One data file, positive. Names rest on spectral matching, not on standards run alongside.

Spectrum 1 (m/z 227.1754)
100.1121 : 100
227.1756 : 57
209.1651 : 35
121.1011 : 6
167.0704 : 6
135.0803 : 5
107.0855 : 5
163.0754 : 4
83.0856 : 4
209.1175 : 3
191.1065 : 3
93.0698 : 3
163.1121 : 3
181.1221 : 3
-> Best ion formula, uncertain: C12H23N2O2+. Observed at 14.7 min.
Peak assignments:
100.1121 C6H14N+
107.0855 C8H11+
121.1011 C9H13+
135.0803 C9H11O+ (loss of C3H12N2O)
209.1651 C12H21N2O+ (loss of H2O)
227.1756 C12H23N2O2+ (precursor)

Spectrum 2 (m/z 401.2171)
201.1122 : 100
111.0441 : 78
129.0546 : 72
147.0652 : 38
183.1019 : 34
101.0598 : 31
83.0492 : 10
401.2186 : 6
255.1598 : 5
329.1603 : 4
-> Ion formula C20H33O8+; adduct and structure open. Class: Carboxylic acids and derivatives. Observed at 14.7 min.
Peak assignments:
83.0492 C5H7O+
101.0598 C5H9O2+
111.0441 C6H7O2+
129.0546 C6H9O3+
147.0652 C6H11O4+
183.1019 C10H15O3+
201.1122 C10H17O4+
255.1598 C14H23O4+
329.1603 C16H25O7+ (loss of C4H8O)
401.2186 C20H33O8+ (precursor)

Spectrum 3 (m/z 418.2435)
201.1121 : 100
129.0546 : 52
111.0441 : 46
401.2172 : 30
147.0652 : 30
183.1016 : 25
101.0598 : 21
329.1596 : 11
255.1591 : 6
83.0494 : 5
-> Tentative: (AA-BD)2 cylic (C20H32O8, [M+NH4]+), O=C1CCCCC(=O)OCCCCOC(=O)CCCCC(=O)OCCCCO1, or a close isomer. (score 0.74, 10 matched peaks). Observed at 14.7 min.
Peak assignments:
83.0494 C5H7O+
101.0598 C5H9O2+
111.0441 C6H7O2+
129.0546 C6H9O3+
147.0652 C6H11O4+
183.1016 C10H15O3+
201.1121 C10H17O4+
255.1591 C14H23O4+
401.2172 C20H33O8+ (loss of NH3)

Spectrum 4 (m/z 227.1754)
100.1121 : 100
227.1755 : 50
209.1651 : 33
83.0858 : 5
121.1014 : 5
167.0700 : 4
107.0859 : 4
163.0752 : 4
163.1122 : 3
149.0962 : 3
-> Ion formula C12H23N2O2+; adduct and structure open. Observed at 14.8 min.
Peak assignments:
83.0858 C6H11+
100.1121 C6H14N+
121.1014 C9H13+
209.1651 C12H21N2O+ (loss of H2O)
227.1755 C12H23N2O2+ (precursor)

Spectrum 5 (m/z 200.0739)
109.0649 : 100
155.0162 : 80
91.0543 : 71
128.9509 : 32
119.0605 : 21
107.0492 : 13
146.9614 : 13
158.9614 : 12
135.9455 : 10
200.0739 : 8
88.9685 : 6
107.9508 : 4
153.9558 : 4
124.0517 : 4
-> Ion formula C9H14NO2S+; adduct and structure open. Class: Benzene and substituted derivatives. Observed at 14.7 min.
Peak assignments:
88.9685 C2HO2S+
91.0543 C7H7+
107.0492 C7H7O+ (loss of C2H7NOS)
109.0649 C7H9O+ (loss of C2H5NOS)
155.0162 C7H7O2S+ (loss of C2H7N)
200.0739 C9H14NO2S+ (precursor)

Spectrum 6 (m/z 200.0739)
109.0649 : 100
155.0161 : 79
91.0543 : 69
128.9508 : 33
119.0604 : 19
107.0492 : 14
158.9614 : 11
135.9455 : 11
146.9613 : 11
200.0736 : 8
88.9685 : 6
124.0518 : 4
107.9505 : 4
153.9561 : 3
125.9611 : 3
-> Ion formula C9H14NO2S+; adduct and structure open. Class: Benzene and substituted derivatives. Observed at 14.8 min.
Peak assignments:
88.9685 C2HO2S+
91.0543 C7H7+
107.0492 C7H7O+ (loss of C2H7NOS)
109.0649 C7H9O+ (loss of C2H5NOS)
155.0161 C7H7O2S+ (loss of C2H7N)
200.0736 C9H14NO2S+ (precursor)

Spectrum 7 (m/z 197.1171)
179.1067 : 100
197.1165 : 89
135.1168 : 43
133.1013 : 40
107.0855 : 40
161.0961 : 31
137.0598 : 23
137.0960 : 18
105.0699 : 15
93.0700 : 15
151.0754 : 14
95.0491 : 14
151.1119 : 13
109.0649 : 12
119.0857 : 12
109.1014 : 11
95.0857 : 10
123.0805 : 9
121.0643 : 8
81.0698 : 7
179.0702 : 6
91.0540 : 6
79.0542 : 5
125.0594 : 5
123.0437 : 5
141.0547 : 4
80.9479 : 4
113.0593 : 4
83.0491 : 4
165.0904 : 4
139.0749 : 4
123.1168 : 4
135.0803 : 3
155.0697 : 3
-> C11H16O3, seen as [M+H]+. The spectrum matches Loliolide, CC1(C)CC(O)CC2(C)OC(=O)C=C12 (MSI level 2). (Benzofurans). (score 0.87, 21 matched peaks). Observed at 14.7 min.
Peak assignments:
79.0542 C6H7+
81.0698 C6H9+
83.0491 C5H7O+
91.0540 C7H7+
93.0700 C7H9+
95.0491 C6H7O+
95.0857 C7H11+
105.0699 C8H9+ (loss of C3H8O3)
107.0855 C8H11+ (loss of C3H6O3)
109.0649 C7H9O+ (loss of C4H8O2)
109.1014 C8H13+ (loss of C3H4O3)
113.0593 C6H9O2+ (loss of C5H8O)
119.0857 C9H11+ (loss of C2H6O3)
121.0643 C8H9O+ (loss of C3H8O2)
123.0437 C7H7O2+ (loss of C4H10O)
123.0805 C8H11O+ (loss of C3H6O2)
123.1168 C9H15+ (loss of C2H2O3)
133.1013 C10H13+ (loss of CH2O2 + H2O)
135.0803 C9H11O+ (loss of C2H6O2)
135.1168 C10H15+ (loss of CH2O3)
137.0598 C8H9O2+ (loss of C3H8O)
137.0960 C9H13O+ (loss of C2H4O2)
151.0754 C9H11O2+ (loss of C2H6O)
151.1119 C10H15O+ (loss of CH2O2)
161.0961 C11H13O+ (loss of 2 H2O)
179.1067 C11H15O2+ (loss of H2O)
197.1165 C11H17O3+ (precursor)

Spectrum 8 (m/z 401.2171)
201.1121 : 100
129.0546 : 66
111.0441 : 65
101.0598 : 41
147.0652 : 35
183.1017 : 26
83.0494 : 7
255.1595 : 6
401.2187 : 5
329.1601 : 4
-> Ion formula C20H33O8+; adduct and structure open. Class: Carboxylic acids and derivatives. Observed at 14.8 min.
Peak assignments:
83.0494 C5H7O+
101.0598 C5H9O2+
111.0441 C6H7O2+
129.0546 C6H9O3+
147.0652 C6H11O4+
183.1017 C10H15O3+
201.1121 C10H17O4+
255.1595 C14H23O4+
401.2187 C20H33O8+ (precursor)

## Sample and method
Source given for the study: environmental samples
MS platform: Q Exactive
Study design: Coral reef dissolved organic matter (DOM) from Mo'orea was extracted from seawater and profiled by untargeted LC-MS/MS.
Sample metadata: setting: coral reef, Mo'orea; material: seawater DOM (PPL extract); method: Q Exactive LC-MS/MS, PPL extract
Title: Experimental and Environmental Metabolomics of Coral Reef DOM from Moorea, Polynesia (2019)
